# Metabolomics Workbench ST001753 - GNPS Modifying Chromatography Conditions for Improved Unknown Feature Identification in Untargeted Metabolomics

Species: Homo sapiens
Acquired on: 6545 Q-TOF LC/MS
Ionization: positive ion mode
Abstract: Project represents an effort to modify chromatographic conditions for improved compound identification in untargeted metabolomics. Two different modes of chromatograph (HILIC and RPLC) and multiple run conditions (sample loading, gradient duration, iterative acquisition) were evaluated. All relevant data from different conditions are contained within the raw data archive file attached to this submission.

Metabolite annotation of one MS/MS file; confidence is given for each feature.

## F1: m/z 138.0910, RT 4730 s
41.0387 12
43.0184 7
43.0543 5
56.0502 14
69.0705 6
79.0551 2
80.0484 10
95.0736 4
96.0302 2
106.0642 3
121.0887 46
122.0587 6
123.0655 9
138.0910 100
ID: Ion formula C8H12NO+; adduct and structure open. Class: Pyridines and derivatives.
Possible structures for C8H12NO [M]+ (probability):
- 0.31 1-hydroxy-3,4,5-trimethylpyridin-1-ium, Cc1c[n+](O)cc(C)c1C
- 0.25 1-hydroxy-2,4,6-trimethylpyridin-1-ium, Cc1cc(C)[n+](O)c(C)c1
- 0.11 1-hydroxy-2,4,5-trimethylpyridin-1-ium, Cc1cc(C)[n+](O)cc1C
- 0.08 1-hydroxy-2,3,4-trimethylpyridin-1-ium, Cc1cc[n+](O)c(C)c1C
- 0.08 1-hydroxy-2,3,6-trimethylpyridin-1-ium, Cc1ccc(C)[n+](O)c1C
- 0.17 other
Peak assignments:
- m/z 41.0387 C3H5+
- m/z 43.0184 C2H3O+
- m/z 43.0543 C3H7+
- m/z 56.0502 C3H6N+
- m/z 69.0705 C5H9+
- m/z 79.0551 C6H7+
- m/z 80.0484 C5H6N+
- m/z 106.0642 C7H8N+
- m/z 121.0887 C8H11N+•
- m/z 122.0587 C7H8NO+
- m/z 138.0910 precursor

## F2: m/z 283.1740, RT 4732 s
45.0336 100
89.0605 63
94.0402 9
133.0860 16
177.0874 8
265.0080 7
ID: C12H26O7, seen as [M+H]+; assigned to Hexaethylene glycol, OCCOCCOCCOCCOCCOCCO. Class: Organooxygen compounds.
Possible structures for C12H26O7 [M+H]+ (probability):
- 0.96 Hexaethylene glycol, OCCOCCOCCOCCOCCOCCO
- 0.04 other
Peak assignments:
- m/z 45.0336 C2H5O+
- m/z 89.0605 C4H9O2+
- m/z 133.0860 C6H13O3+

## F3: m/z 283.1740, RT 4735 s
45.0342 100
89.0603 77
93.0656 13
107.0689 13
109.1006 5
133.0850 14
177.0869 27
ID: C12H26O7, seen as [M+H]+; assigned to Hexaethylene glycol, OCCOCCOCCOCCOCCOCCO. Class: Organooxygen compounds.
Possible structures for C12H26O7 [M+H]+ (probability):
- 0.95 Hexaethylene glycol, OCCOCCOCCOCCOCCOCCO
- 0.05 other
Peak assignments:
- m/z 45.0342 C2H5O+
- m/z 89.0603 C4H9O2+
- m/z 107.0689 C4H11O3+
- m/z 109.1006 C8H13+
- m/z 133.0850 C6H13O3+

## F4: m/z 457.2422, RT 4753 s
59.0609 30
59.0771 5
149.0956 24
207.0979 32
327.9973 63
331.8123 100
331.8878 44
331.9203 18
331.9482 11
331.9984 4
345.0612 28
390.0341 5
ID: Not annotated.

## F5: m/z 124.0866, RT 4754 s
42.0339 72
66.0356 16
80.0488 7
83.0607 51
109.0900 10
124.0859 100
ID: Ion formula C6H10N3+; adduct and structure open.
Peak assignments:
- m/z 42.0339 C2H4N+
- m/z 80.0488 C5H6N+
- m/z 83.0607 C4H7N2+
- m/z 124.0859 precursor

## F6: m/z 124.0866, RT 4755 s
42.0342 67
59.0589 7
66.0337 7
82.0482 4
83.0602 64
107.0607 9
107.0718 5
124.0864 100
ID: Ion formula C6H10N3+; adduct and structure open.
Peak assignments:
- m/z 42.0342 C2H4N+
- m/z 66.0337 C4H4N+
- m/z 83.0602 C4H7N2+
- m/z 107.0607 C6H7N2+
- m/z 124.0864 precursor

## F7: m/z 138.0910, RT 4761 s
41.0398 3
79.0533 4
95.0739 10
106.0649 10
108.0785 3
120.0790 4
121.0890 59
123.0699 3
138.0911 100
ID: Ion formula C8H12NO+; adduct and structure open.
Possible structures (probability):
- 0.17 2,4,6-Trimethylpyridine 1-oxide, Cc1cc(C)[n+]([O-])c(C)c1 as [M+H]+
- 0.09 1-hydroxy-3,4,5-trimethylpyridin-1-ium, Cc1c[n+](O)cc(C)c1C as [M]+
- 0.09 1-hydroxy-2,3,4-trimethylpyridin-1-ium, Cc1cc[n+](O)c(C)c1C as [M]+
- 0.08 1-hydroxy-2,3,6-trimethylpyridin-1-ium, Cc1ccc(C)[n+](O)c1C as [M]+
- 0.04 2,4,5-trimethyl-1-oxidopyridin-1-ium, Cc1cc(C)[n+]([O-])cc1C as [M+H]+
- 0.53 other
Peak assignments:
- m/z 79.0533 C6H7+
- m/z 106.0649 C7H8N+
- m/z 121.0890 C8H11N+•
- m/z 138.0911 precursor

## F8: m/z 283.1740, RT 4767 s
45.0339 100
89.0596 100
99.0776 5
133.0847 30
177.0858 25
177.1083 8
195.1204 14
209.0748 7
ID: C12H26O7, seen as [M+H]+; assigned to Hexaethylene glycol, OCCOCCOCCOCCOCCOCCO. Class: Organooxygen compounds.
Possible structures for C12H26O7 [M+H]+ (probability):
- 0.95 Hexaethylene glycol, OCCOCCOCCOCCOCCOCCO
- 0.05 other
Peak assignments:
- m/z 45.0339 C2H5O+
- m/z 89.0596 C4H9O2+
- m/z 133.0847 C6H13O3+

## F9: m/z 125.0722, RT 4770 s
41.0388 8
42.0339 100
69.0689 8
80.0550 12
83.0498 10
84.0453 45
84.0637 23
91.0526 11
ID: Ion formula C6H9N2O+; adduct and structure open.
Peak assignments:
- m/z 41.0388 C3H5+
- m/z 42.0339 C2H4N+
- m/z 69.0689 C5H9+
- m/z 83.0498 C5H7O+
- m/z 84.0453 C4H6NO+

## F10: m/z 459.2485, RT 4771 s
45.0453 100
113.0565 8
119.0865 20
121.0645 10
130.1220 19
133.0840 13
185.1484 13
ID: Unassigned.

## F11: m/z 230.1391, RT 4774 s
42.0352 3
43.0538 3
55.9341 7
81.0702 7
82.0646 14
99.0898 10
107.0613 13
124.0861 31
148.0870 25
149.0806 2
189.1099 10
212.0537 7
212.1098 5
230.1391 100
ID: Ion formula C12H16N5+; adduct and structure open. Class: Diazines.
Peak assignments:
- m/z 43.0538 C3H7+
- m/z 81.0702 C6H9+
- m/z 82.0646 C5H8N+
- m/z 107.0613 C6H7N2+
- m/z 124.0861 C6H10N3+
- m/z 148.0870 C8H10N3+
- m/z 230.1391 precursor

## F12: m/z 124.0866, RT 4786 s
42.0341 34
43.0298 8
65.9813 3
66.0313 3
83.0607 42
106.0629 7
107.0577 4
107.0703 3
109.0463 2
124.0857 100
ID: Ion formula C6H10N3+; adduct and structure open.
Peak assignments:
- m/z 42.0341 C2H4N+
- m/z 83.0607 C4H7N2+
- m/z 124.0857 precursor

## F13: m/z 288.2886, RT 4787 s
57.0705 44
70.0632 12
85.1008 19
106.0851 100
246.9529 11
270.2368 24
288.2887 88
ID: Ion formula C17H38NO2+; adduct and structure open.
Peak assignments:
- m/z 57.0705 C4H9+
- m/z 85.1008 C6H13+
- m/z 288.2887 precursor

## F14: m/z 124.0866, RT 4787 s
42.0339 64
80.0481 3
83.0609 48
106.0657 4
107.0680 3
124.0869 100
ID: Ion formula C6H10N3+; adduct and structure open.
Peak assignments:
- m/z 42.0339 C2H4N+
- m/z 83.0609 C4H7N2+
- m/z 124.0869 precursor

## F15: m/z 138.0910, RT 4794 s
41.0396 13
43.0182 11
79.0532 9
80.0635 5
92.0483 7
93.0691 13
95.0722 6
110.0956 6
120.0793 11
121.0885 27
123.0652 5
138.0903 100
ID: Likely formula C8H11NO ([M+H]+, ion C8H12NO+).
Possible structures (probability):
- 0.25 2,4,6-Trimethylpyridine 1-oxide, Cc1cc(C)[n+]([O-])c(C)c1 as [M+H]+
- 0.13 1-hydroxy-2,4,5-trimethylpyridin-1-ium, Cc1cc(C)[n+](O)cc1C as [M]+
- 0.09 1-hydroxy-2,3,6-trimethylpyridin-1-ium, Cc1ccc(C)[n+](O)c1C as [M]+
- 0.07 1-hydroxy-2,3,4-trimethylpyridin-1-ium, Cc1cc[n+](O)c(C)c1C as [M]+
- 0.04 2,3,5-trimethyl-1-oxidopyridin-1-ium, Cc1cc(C)c(C)[n+]([O-])c1 as [M+H]+
- 0.42 other
Peak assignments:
- m/z 41.0396 C3H5+
- m/z 43.0182 C2H3O+
- m/z 79.0532 C6H7+
- m/z 92.0483 C6H6N+
- m/z 93.0691 C7H9+
- m/z 110.0956 C7H12N+
- m/z 121.0885 C8H11N+•
- m/z 138.0903 precursor

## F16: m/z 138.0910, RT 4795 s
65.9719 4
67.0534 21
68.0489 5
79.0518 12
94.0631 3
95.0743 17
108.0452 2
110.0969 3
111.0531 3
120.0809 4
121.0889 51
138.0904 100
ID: Ion formula C8H12NO+; adduct and structure open.
Possible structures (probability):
- 0.17 2,4,6-Trimethylpyridine 1-oxide, Cc1cc(C)[n+]([O-])c(C)c1 as [M+H]+
- 0.09 1-hydroxy-3,4,5-trimethylpyridin-1-ium, Cc1c[n+](O)cc(C)c1C as [M]+
- 0.09 1-hydroxy-2,3,4-trimethylpyridin-1-ium, Cc1cc[n+](O)c(C)c1C as [M]+
- 0.08 1-hydroxy-2,3,6-trimethylpyridin-1-ium, Cc1ccc(C)[n+](O)c1C as [M]+
- 0.04 2,4,5-trimethyl-1-oxidopyridin-1-ium, Cc1cc(C)[n+]([O-])cc1C as [M+H]+
- 0.53 other
Peak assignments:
- m/z 67.0534 C5H7+
- m/z 68.0489 C4H6N+
- m/z 108.0452 C6H6NO+
- m/z 110.0969 C7H12N+
- m/z 120.0809 C8H10N+
- m/z 121.0889 C8H11N+•
- m/z 138.0904 precursor

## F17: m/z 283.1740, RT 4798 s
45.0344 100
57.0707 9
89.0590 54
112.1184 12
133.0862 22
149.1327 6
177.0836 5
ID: C12H26O7, seen as [M+H]+; assigned to Hexaethylene glycol, OCCOCCOCCOCCOCCOCCO. Class: Organooxygen compounds.
Possible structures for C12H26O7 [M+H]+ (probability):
- 0.94 Hexaethylene glycol, OCCOCCOCCOCCOCCOCCO
- 0.06 other
Peak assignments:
- m/z 45.0344 C2H5O+
- m/z 57.0707 C4H9+
- m/z 89.0590 C4H9O2+
- m/z 133.0862 C6H13O3+
- m/z 149.1327 C11H17+

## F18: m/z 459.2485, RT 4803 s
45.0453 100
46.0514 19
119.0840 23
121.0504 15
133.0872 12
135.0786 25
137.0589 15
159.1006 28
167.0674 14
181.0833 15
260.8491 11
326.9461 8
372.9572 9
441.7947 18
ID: Unknown.

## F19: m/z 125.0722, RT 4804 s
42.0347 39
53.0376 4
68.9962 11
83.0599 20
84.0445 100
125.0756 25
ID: Ion formula C6H9N2O+; adduct and structure open.
Peak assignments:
- m/z 42.0347 C2H4N+
- m/z 53.0376 C4H5+
- m/z 83.0599 C4H7N2+
- m/z 84.0445 C4H6NO+

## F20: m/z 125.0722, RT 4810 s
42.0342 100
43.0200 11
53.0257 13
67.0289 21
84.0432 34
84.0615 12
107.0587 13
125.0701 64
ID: Ion formula C6H9N2O+; adduct and structure open.
Peak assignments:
- m/z 42.0342 C2H4N+
- m/z 67.0289 C3H3N2+
- m/z 84.0432 C4H6NO+
- m/z 125.0701 precursor
